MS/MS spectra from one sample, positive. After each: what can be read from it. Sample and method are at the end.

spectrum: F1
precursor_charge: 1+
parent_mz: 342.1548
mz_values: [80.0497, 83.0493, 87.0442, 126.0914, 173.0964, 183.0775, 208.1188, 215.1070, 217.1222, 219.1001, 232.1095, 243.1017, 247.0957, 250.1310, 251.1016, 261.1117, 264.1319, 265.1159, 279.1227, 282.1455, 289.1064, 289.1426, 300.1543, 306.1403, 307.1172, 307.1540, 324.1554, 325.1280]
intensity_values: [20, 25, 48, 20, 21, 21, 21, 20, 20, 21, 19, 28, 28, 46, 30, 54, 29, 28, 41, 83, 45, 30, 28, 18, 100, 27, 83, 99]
assignment: [null, "C5H7O+", "C4H7O2+", null, "C12H13O+", null, "C8H18NO5+", "C14H15O2+", "C14H17O2+", null, "C14H16O3+•", "C15H15O3+ (loss of CH9NO4)", "C14H15O4+ (loss of C2H9NO3)", null, null, "C15H17O4+ (loss of CH7NO3)", null, null, "C15H19O5+ (loss of CH5NO2)", "C15H22O5+•", "C16H17O5+ (loss of 2 H2O + NH3)", null, null, null, "C16H19O6+ (loss of H2O + NH3)", null, null, "C16H21O7+ (loss of NH3)"]
Interpretation: Composition C16H24NO7+; not identified further. Estimated probability 1.00. tR 4.0 min.

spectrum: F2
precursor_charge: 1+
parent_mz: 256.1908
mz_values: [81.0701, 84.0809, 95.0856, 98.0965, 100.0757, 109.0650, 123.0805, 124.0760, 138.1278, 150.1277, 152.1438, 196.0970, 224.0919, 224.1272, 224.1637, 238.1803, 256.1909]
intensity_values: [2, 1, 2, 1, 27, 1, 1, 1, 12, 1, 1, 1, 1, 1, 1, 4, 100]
assignment: ["C6H9+", "C5H10N+", "C7H11+", null, "C5H10NO+", null, "C8H11O+", null, "C9H16N+", null, null, null, null, null, null, "C14H24NO2+ (loss of H2O)", "C14H26NO3+ (precursor)"]
Interpretation: Composition C14H26NO3+; not identified further. Estimated probability 0.99. tR 4.0 min.

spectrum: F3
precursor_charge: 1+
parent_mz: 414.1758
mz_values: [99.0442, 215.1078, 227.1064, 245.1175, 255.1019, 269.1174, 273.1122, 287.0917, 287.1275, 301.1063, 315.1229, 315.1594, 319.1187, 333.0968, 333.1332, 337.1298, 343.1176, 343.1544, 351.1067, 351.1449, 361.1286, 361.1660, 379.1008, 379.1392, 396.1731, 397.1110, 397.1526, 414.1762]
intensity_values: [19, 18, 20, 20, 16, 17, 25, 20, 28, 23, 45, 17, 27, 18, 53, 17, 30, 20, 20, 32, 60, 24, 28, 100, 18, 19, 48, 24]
assignment: ["C5H7O2+", "C14H15O2+", "C15H15O2+", "C15H17O3+", "C16H15O3+", "C17H17O3+", "C16H17O4+", "C16H15O5+", "C17H19O4+", null, "C18H19O5+ (loss of CH9NO4)", null, "C17H19O6+ (loss of C2H9NO3)", "C17H17O7+ (loss of C2H11NO2)", "C18H21O6+ (loss of CH7NO3)", null, "C19H19O6+ (loss of H9NO3)", null, "C17H19O8+ (loss of C2H9NO)", "C18H23O7+ (loss of CH5NO2)", "C19H21O7+ (loss of 2 H2O + NH3)", null, null, "C19H23O8+ (loss of H2O + NH3)", null, null, null, "C19H28NO9+ (precursor)"]
Interpretation: Ion C19H28NO9+, likely [M+NH4]+ of C19H24O9; structure open. Estimated probability 0.98. tR 4.0 min.

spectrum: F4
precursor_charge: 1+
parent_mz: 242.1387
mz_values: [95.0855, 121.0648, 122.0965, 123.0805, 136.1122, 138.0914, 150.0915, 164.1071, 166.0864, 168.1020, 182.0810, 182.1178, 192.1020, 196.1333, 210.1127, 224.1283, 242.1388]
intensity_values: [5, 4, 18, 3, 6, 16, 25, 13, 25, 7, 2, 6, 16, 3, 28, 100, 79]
assignment: ["C7H11+", "C8H9O+", "C8H12N+", null, "C9H14N+", "C8H12NO+", "C9H12NO+ (loss of C3H8O3)", "C10H14NO+ (loss of C2H6O3)", "C9H12NO2+ (loss of C3H8O2)", "C9H14NO2+ (loss of C3H6O2)", null, "C10H16NO2+ (loss of C2H4O2)", "C11H14NO2+ (loss of CH6O2)", null, "C11H16NO3+ (loss of CH4O)", "C12H18NO3+ (loss of H2O)", "C12H20NO4+ (precursor)"]
Interpretation: Ion C12H20NO4+, likely [M+H]+ of C12H19NO4; structure open. Estimated probability 0.91. tR 4.0 min.

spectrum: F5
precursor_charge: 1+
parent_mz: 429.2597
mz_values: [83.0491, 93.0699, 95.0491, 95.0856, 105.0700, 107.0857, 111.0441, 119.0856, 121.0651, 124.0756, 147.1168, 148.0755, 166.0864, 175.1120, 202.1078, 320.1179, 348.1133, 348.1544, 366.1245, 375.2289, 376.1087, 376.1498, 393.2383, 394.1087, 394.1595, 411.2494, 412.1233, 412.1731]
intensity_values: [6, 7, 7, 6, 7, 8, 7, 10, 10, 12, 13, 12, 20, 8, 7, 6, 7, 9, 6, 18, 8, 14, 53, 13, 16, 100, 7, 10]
assignment: ["C5H7O+", "C7H9+", "C6H7O+", "C7H11+", "C8H9+", "C8H11+", "C6H7O2+", "C9H11+", "C8H9O+", "C7H10NO+", "C11H15+", "C9H10NO+", "C9H12NO2+", "C12H15O+", "C9H16NO4+", null, null, null, null, "C21H31N2O4+ (loss of 3 H2O)", null, null, "C21H33N2O5+ (loss of 2 H2O)", null, null, "C21H35N2O6+ (loss of H2O)", null, null]
Interpretation: Ion C21H37N2O7+, likely [M+H]+ of C21H36N2O7; structure open. Estimated probability 0.85. tR 4.1 min.

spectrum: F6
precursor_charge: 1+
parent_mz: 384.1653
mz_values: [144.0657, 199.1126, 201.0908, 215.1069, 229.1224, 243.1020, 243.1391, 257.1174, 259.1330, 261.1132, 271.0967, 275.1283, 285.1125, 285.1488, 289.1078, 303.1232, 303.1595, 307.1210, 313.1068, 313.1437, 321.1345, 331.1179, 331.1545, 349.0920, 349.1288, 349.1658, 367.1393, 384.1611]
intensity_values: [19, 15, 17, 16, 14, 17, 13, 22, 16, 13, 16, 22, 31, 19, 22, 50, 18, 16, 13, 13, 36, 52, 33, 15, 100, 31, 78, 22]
assignment: [null, "C14H15O+", "C13H13O2+", "C14H15O2+", "C15H17O2+", "C15H15O3+", "C16H19O2+", "C16H17O3+", "C16H19O3+", "C15H17O4+", "C16H15O4+", "C16H19O4+", "C17H17O4+ (loss of CH9NO4)", null, "C16H17O5+ (loss of C2H9NO3)", "C17H19O5+ (loss of CH7NO3)", null, null, "C18H17O5+ (loss of H9NO3)", null, "C17H21O6+ (loss of CH5NO2)", "C18H19O6+ (loss of 2 H2O + NH3)", null, null, "C18H21O7+ (loss of H2O + NH3)", null, "C18H23O8+ (loss of NH3)", "C18H26NO8+ (precursor)"]
Interpretation: Composition C18H26NO8+; not identified further. Estimated probability 1.00. tR 4.1 min.

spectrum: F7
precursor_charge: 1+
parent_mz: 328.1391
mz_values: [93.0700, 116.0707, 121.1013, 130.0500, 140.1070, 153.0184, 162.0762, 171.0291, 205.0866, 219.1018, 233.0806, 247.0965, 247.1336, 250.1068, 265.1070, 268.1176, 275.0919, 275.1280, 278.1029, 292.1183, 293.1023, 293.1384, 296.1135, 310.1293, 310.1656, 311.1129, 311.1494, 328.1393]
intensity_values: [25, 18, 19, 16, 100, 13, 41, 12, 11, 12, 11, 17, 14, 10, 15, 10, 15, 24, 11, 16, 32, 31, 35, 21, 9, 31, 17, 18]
assignment: ["C7H9+", "C5H10NO2+", "C9H13+", "C5H8NO3+", "C8H14NO+", "C7H5O4+", "C6H12NO4+", "C7H7O5+", "C12H13O3+", "C13H15O3+", "C13H13O4+ (loss of C2H9NO3)", "C14H15O4+ (loss of CH7NO3)", null, "C13H16NO4+ (loss of C2H6O3)", "C14H17O5+ (loss of CH5NO2)", "C13H18NO5+ (loss of C2H4O2)", "C15H15O5+ (loss of 2 H2O + NH3)", null, "C14H16NO5+ (loss of CH6O2)", "C15H18NO5+ (loss of 2 H2O)", "C15H17O6+ (loss of H2O + NH3)", null, "C14H18NO6+ (loss of CH4O)", "C15H20NO6+ (loss of H2O)", null, "C15H19O7+ (loss of NH3)", null, "C15H22NO7+ (precursor)"]
Interpretation: Composition C15H22NO7+; not identified further. Estimated probability 1.00. tR 4.1 min.

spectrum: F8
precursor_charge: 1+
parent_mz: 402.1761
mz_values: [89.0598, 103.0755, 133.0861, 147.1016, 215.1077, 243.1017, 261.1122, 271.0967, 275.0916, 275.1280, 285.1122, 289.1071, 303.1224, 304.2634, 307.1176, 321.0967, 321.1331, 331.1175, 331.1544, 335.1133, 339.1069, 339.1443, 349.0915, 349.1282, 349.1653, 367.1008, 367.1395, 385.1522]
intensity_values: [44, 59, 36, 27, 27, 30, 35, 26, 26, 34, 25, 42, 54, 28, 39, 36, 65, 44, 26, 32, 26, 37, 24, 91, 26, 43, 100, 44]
assignment: ["C4H9O2+", "C5H11O2+", "C6H13O3+", "C7H15O3+", "C14H15O2+", "C15H15O3+", "C15H17O4+", "C16H15O4+", "C15H15O5+", "C16H19O4+", "C17H17O4+", "C16H17O5+", "C17H19O5+ (loss of CH9NO4)", null, "C16H19O6+ (loss of C2H9NO3)", "C16H17O7+ (loss of C2H11NO2)", "C17H21O6+ (loss of CH7NO3)", "C18H19O6+ (loss of H9NO3)", null, "C17H19O7+ (loss of CH9NO2)", "C16H19O8+ (loss of C2H9NO)", "C17H23O7+ (loss of CH5NO2)", null, "C18H21O7+ (loss of 2 H2O + NH3)", null, null, "C18H23O8+ (loss of H2O + NH3)", null]
Interpretation: Ion C18H28NO9+, likely [M+NH4]+ of C18H24O9; structure open. Estimated probability 0.95. tR 4.1 min.

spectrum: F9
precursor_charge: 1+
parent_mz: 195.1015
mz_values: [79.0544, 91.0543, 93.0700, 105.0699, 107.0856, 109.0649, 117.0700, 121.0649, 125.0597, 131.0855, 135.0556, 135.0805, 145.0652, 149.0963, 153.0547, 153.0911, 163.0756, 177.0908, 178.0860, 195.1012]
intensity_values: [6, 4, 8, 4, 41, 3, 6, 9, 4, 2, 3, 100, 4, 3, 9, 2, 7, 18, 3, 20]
assignment: ["C6H7+", "C7H7+", "C7H9+", null, "C8H11+ (loss of C3H4O3)", null, "C9H9+ (loss of C2H6O3)", "C8H9O+ (loss of C3H6O2)", null, null, null, "C9H11O+ (loss of C2H4O2)", null, null, "C8H9O3+ (loss of C3H6)", null, "C10H11O2+ (loss of CH4O)", "C11H13O2+ (loss of H2O)", null, "C11H15O3+ (precursor)"]
Interpretation: Composition C11H15O3+; not identified further. Estimated probability 1.00. tR 4.2 min.

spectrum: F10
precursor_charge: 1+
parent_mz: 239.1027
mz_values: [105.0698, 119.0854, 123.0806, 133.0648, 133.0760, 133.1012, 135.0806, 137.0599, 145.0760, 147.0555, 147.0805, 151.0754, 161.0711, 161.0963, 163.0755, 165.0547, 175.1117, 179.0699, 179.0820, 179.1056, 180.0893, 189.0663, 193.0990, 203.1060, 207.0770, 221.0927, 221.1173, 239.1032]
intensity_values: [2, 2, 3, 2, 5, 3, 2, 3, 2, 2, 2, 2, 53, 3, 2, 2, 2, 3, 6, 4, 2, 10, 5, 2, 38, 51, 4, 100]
assignment: ["C8H9+", "C9H11+", "C8H11O+", null, "C8H9N2+", "C10H13+", null, "C8H9O2+", null, "C8H7N2O+ (loss of C3H8O3)", null, null, "C9H9N2O+ (loss of C2H6O3)", null, null, null, null, "C10H11O3+ (loss of CH4N2O)", "C9H11N2O2+ (loss of C2H4O2)", null, null, "C10H9N2O2+ (loss of CH6O2)", null, null, "C10H11N2O3+ (loss of CH4O)", "C11H13N2O3+ (loss of H2O)", null, "C11H15N2O4+ (precursor)"]
Interpretation: Ion C11H15N2O4+, likely [M+H]+ of C11H14N2O4; structure open. Estimated probability 0.99. tR 4.2 min.
Chance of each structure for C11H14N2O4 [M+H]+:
  0.18 3-[5-(3-methoxy-3-oxopropyl)pyrazin-2-yl]propanoic acid, COC(=O)CCc1cnc(CCC(=O)O)cn1
  0.82 none of these

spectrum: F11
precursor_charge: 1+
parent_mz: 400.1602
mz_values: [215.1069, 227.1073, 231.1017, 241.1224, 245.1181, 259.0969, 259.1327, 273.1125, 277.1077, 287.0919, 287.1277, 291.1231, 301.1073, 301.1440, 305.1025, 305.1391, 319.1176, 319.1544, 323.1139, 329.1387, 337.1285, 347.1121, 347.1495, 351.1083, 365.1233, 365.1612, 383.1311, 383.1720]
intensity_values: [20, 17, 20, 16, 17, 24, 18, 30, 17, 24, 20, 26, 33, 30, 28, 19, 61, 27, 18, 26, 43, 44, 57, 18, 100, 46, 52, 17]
assignment: ["C14H15O2+", "C15H15O2+", "C14H15O3+", "C16H17O2+", "C15H17O3+", "C15H15O4+", "C16H19O3+", "C16H17O4+", "C15H17O5+", "C16H15O5+", "C17H19O4+", "C16H19O5+", "C17H17O5+ (loss of CH9NO4)", null, "C16H17O6+ (loss of C2H9NO3)", "C17H21O5+ (loss of CH5NO4)", "C17H19O6+ (loss of CH7NO3)", null, null, null, "C17H21O7+ (loss of CH5NO2)", "C18H19O7+ (loss of 2 H2O + NH3)", null, "C17H19O8+ (loss of CH7NO)", "C18H21O8+ (loss of H2O + NH3)", null, null, null]
Interpretation: Ion C18H26NO9+, likely [M+NH4]+ of C18H22O9; structure open. Estimated probability 0.98. tR 4.2 min.

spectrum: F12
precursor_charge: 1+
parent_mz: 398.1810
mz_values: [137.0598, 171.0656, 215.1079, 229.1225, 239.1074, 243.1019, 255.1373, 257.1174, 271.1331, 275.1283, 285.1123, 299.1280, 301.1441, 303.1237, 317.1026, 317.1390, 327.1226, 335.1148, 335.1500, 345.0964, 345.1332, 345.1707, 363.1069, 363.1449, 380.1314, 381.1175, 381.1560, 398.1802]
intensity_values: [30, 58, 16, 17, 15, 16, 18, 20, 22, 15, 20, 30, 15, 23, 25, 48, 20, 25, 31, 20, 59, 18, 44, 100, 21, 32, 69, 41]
assignment: ["C8H9O2+", "C8H11O4+", null, "C15H17O2+", "C16H15O2+", null, "C17H19O2+", "C16H17O3+", "C17H19O3+", "C16H19O4+", "C17H17O4+", "C18H19O4+ (loss of CH9NO4)", "C18H21O4+ (loss of CH7NO4)", "C17H19O5+ (loss of C2H9NO3)", "C17H17O6+ (loss of C2H11NO2)", "C18H21O5+ (loss of CH7NO3)", "C19H19O5+ (loss of H9NO3)", null, "C18H23O6+ (loss of CH5NO2)", null, "C19H21O6+ (loss of 2 H2O + NH3)", null, null, "C19H23O7+ (loss of H2O + NH3)", null, null, null, "C19H28NO8+ (precursor)"]
Interpretation: Ion C19H28NO8+, likely [M+NH4]+ of C19H24O8; structure open. Estimated probability 0.96. tR 4.2 min.

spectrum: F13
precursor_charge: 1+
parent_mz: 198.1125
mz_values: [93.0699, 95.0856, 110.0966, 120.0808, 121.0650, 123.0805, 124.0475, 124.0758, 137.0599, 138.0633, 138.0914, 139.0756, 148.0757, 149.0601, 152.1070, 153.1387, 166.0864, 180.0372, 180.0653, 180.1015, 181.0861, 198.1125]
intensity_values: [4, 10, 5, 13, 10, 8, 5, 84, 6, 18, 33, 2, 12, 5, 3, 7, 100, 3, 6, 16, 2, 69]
assignment: [null, "C7H11+", "C7H12N+ (loss of C3H4O3)", "C8H10N+ (loss of C2H6O3)", "C8H9O+ (loss of C2H7NO2)", "C8H11O+ (loss of C2H5NO2)", null, "C7H10NO+ (loss of C3H6O2)", "C8H9O2+ (loss of C2H7NO)", null, "C8H12NO+ (loss of C2H4O2)", null, "C9H10NO+ (loss of CH6O2)", "C9H9O2+ (loss of CH7NO)", null, null, "C9H12NO2+ (loss of CH4O)", null, null, "C10H14NO2+ (loss of H2O)", null, "C10H16NO3+ (precursor)"]
Interpretation: Composition C10H16NO3+; not identified further. Estimated probability 1.00. tR 4.2 min.

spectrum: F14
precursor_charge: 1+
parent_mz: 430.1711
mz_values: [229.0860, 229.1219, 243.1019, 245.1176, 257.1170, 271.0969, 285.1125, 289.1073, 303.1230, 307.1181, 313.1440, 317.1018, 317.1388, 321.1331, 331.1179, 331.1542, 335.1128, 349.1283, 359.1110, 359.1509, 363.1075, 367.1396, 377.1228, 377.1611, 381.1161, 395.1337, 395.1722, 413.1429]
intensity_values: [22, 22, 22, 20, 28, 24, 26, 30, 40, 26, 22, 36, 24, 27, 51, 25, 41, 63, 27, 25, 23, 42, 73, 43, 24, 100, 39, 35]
assignment: ["C14H13O3+", "C15H17O2+", null, "C15H17O3+", "C16H17O3+", "C16H15O4+", "C17H17O4+", "C16H17O5+", "C17H19O5+", "C16H19O6+", null, "C17H17O6+", "C18H21O5+", "C17H21O6+", "C18H19O6+ (loss of CH9NO4)", null, "C17H19O7+ (loss of C2H9NO3)", "C18H21O7+ (loss of CH7NO3)", null, null, "C18H19O8+ (loss of CH9NO2)", "C18H23O8+ (loss of CH5NO2)", "C19H21O8+ (loss of 2 H2O + NH3)", null, null, "C19H23O9+ (loss of H2O + NH3)", null, null]
Interpretation: Ion C19H28NO10+, likely [M+NH4]+ of C19H24O10; structure open. Estimated probability 0.97. tR 4.2 min.

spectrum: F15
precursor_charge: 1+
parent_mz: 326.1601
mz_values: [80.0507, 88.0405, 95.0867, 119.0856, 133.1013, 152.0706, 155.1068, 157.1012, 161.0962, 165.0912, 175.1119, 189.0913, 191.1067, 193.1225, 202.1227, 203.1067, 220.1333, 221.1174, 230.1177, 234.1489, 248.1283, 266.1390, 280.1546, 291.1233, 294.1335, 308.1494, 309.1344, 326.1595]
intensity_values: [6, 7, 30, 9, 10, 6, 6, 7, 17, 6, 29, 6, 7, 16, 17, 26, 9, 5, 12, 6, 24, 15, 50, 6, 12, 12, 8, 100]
assignment: [null, null, null, "C9H11+", "C10H13+", "C8H10NO2+", "C9H15O2+", "C12H13+", "C11H13O+", "C10H13O2+", "C12H15O+", "C12H13O2+", "C12H15O2+", "C12H17O2+", "C13H16NO+", "C13H15O2+", "C13H18NO2+", "C13H17O3+", "C14H16NO2+ (loss of C2H8O4)", "C14H20NO2+ (loss of C2H4O4)", "C14H18NO3+ (loss of C2H6O3)", "C14H20NO4+ (loss of C2H4O2)", "C15H22NO4+ (loss of CH2O2)", "C16H19O5+ (loss of H2O + NH3)", "C15H20NO5+ (loss of CH4O)", "C16H22NO5+ (loss of H2O)", "C16H21O6+ (loss of NH3)", "C16H24NO6+ (precursor)"]
Interpretation: Ion C16H24NO6+, likely [M+H]+ of C16H23NO6; structure open. Estimated probability 0.96. tR 4.3 min.
Chance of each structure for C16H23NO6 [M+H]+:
  0.08 COC(=O)C(C)C=CC=C(C)C1CNC(C(=O)O)C1CC(=O)O (in silico)
  0.04 CC(=CC=CC(C)(C)C(=O)O)C1CNC(C(=O)O)C1CC(=O)O
  0.03 COC(=O)C1NCC(C(C)=CC=CC(C)C(=O)O)C1CC(=O)O (in silico)
  0.03 COC(=O)CC1C(C(C)=CC=CC(C)C(=O)O)CNC1C(=O)O (in silico)
  0.82 none of these

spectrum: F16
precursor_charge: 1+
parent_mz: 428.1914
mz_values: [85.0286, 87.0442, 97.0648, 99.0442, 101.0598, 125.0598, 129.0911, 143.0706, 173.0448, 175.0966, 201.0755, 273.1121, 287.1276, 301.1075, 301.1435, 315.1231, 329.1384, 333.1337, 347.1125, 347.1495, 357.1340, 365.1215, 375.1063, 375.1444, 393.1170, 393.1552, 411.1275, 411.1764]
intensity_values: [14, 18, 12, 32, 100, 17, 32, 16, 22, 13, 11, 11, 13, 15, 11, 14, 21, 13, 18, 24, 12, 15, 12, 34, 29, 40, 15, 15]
assignment: ["C4H5O2+", "C4H7O2+", "C6H9O+", "C5H7O2+", "C5H9O2+", "C7H9O2+", "C7H13O2+", "C7H11O3+", "C7H9O5+", "C8H15O4+", "C9H13O5+", null, "C17H19O4+", "C17H17O5+", "C18H21O4+", "C18H19O5+", "C19H21O5+ (loss of CH9NO4)", "C18H21O6+ (loss of C2H9NO3)", "C18H19O7+ (loss of C2H11NO2)", "C19H23O6+ (loss of CH7NO3)", "C20H21O6+ (loss of H9NO3)", null, null, "C20H23O7+ (loss of 2 H2O + NH3)", null, "C20H25O8+ (loss of H2O + NH3)", null, null]
Interpretation: Ion C20H30NO9+, likely [M+NH4]+ of C20H26O9; structure open. Estimated probability 0.97. tR 4.3 min.

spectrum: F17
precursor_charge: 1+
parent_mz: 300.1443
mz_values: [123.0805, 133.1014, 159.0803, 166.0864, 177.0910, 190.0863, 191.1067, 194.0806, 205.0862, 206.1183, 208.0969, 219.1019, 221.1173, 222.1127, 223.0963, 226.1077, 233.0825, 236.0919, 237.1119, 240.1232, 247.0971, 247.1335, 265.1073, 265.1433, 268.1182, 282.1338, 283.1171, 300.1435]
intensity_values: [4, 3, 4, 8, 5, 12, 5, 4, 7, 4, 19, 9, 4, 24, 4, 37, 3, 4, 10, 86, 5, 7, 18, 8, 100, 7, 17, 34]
assignment: ["C8H11O+", null, "C11H11O+", "C9H12NO2+", "C11H13O2+", "C11H12NO2+", "C12H15O2+", "C10H12NO3+", "C12H13O3+ (loss of C2H9NO3)", null, "C11H14NO3+ (loss of C3H8O3)", "C13H15O3+ (loss of CH7NO3)", "C13H17O3+ (loss of CH5NO3)", "C12H16NO3+ (loss of C2H6O3)", null, "C11H16NO4+ (loss of C3H6O2)", null, "C12H14NO4+ (loss of C2H8O2)", "C13H17O4+ (loss of CH5NO2)", "C12H18NO4+ (loss of C2H4O2)", "C14H15O4+ (loss of 2 H2O + NH3)", null, "C14H17O5+ (loss of H2O + NH3)", null, "C13H18NO5+ (loss of CH4O)", "C14H20NO5+ (loss of H2O)", "C14H19O6+ (loss of NH3)", "C14H22NO6+ (precursor)"]
Interpretation: Composition C14H22NO6+; not identified further. Estimated probability 1.00. tR 4.3 min.

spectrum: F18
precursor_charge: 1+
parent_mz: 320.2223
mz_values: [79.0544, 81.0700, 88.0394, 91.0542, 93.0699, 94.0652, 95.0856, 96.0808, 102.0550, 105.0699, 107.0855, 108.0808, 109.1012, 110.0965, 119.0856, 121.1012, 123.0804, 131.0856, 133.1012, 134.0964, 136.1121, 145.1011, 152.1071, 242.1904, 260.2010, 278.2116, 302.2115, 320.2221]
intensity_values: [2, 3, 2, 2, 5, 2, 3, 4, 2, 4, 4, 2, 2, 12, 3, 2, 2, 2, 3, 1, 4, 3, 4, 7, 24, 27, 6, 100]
assignment: ["C6H7+", "C6H9+", "C3H6NO2+", "C7H7+", "C7H9+", "C6H8N+", "C7H11+", "C6H10N+", "C4H8NO2+", "C8H9+", "C8H11+", "C7H10N+", "C8H13+", "C7H12N+", "C9H11+", "C9H13+", "C8H11O+", "C10H11+", "C10H13+", "C9H12N+", "C9H14N+", "C11H13+", "C9H14NO+", "C17H24N+ (loss of C2H6O3)", "C17H26NO+ (loss of C2H4O2)", "C17H28NO2+ (loss of C2H2O)", "C19H28NO2+ (loss of H2O)", "C19H30NO3+ (precursor)"]
Interpretation: Composition C19H30NO3+; not identified further. Estimated probability 1.00. tR 4.3 min.

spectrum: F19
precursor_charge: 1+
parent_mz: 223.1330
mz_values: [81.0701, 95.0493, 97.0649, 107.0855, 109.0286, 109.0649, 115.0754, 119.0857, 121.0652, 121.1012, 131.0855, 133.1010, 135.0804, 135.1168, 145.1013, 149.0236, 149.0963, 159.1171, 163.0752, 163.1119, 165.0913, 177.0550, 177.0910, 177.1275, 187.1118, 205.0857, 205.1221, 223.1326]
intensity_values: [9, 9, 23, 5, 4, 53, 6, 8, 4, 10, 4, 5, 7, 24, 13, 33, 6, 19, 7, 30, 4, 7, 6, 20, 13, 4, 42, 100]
assignment: ["C6H9+", "C6H7O+", "C6H9O+", "C8H11+", "C6H5O2+", "C7H9O+", "C6H11O2+", "C9H11+", "C8H9O+", "C9H13+", "C10H11+ (loss of C3H8O3)", "C10H13+ (loss of C3H6O3)", "C9H11O+ (loss of C4H8O2)", "C10H15+ (loss of C3H4O3)", "C11H13+ (loss of C2H6O3)", null, "C10H13O+ (loss of C3H6O2)", "C12H15+ (loss of CH2O2 + H2O)", "C10H11O2+ (loss of C3H8O)", "C11H15O+ (loss of C2H4O2)", "C10H13O2+ (loss of C3H6O)", null, "C11H13O2+ (loss of C2H6O)", "C12H17O+ (loss of CH2O2)", "C13H15O+ (loss of 2 H2O)", null, "C13H17O2+ (loss of H2O)", "C13H19O3+ (precursor)"]
Interpretation: Composition C13H19O3+; not identified further. Estimated probability 1.00. tR 4.3 min.

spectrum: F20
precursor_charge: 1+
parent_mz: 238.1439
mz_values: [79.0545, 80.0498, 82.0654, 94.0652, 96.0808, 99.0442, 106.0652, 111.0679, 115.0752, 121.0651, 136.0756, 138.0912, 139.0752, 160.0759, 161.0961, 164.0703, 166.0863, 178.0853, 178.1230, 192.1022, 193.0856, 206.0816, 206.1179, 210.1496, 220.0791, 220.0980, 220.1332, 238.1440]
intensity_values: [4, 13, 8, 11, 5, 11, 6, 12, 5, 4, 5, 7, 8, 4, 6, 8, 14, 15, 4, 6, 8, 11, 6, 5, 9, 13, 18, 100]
assignment: ["C6H7+", "C5H6N+", "C5H8N+", "C6H8N+", "C6H10N+", "C5H7O2+", "C7H8N+", null, "C6H11O2+", "C8H9O+", "C8H10NO+", "C8H12NO+", "C8H11O2+ (loss of C5H9NO)", "C10H10NO+ (loss of C3H10O2)", "C11H13O+ (loss of C2H7NO2)", "C9H10NO2+ (loss of C4H10O)", "C9H12NO2+ (loss of C4H8O)", null, "C11H16NO+ (loss of C2H4O2)", "C11H14NO2+ (loss of C2H6O)", "C11H13O3+ (loss of C2H7N)", null, "C12H16NO2+ (loss of CH4O)", "C12H20NO2+ (loss of CO)", null, null, "C13H18NO2+ (loss of H2O)", "C13H20NO3+ (precursor)"]
Interpretation: Composition C13H20NO3+; not identified further. Estimated probability 0.97. tR 4.3 min.

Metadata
Source given for the study: Ocean Environmental Samples
Instrument: Q Exactive
Sample metadata: method: Q Exactive LC-MS
Dataset: 220420 PlumesBlooms EnvMetabOrbi
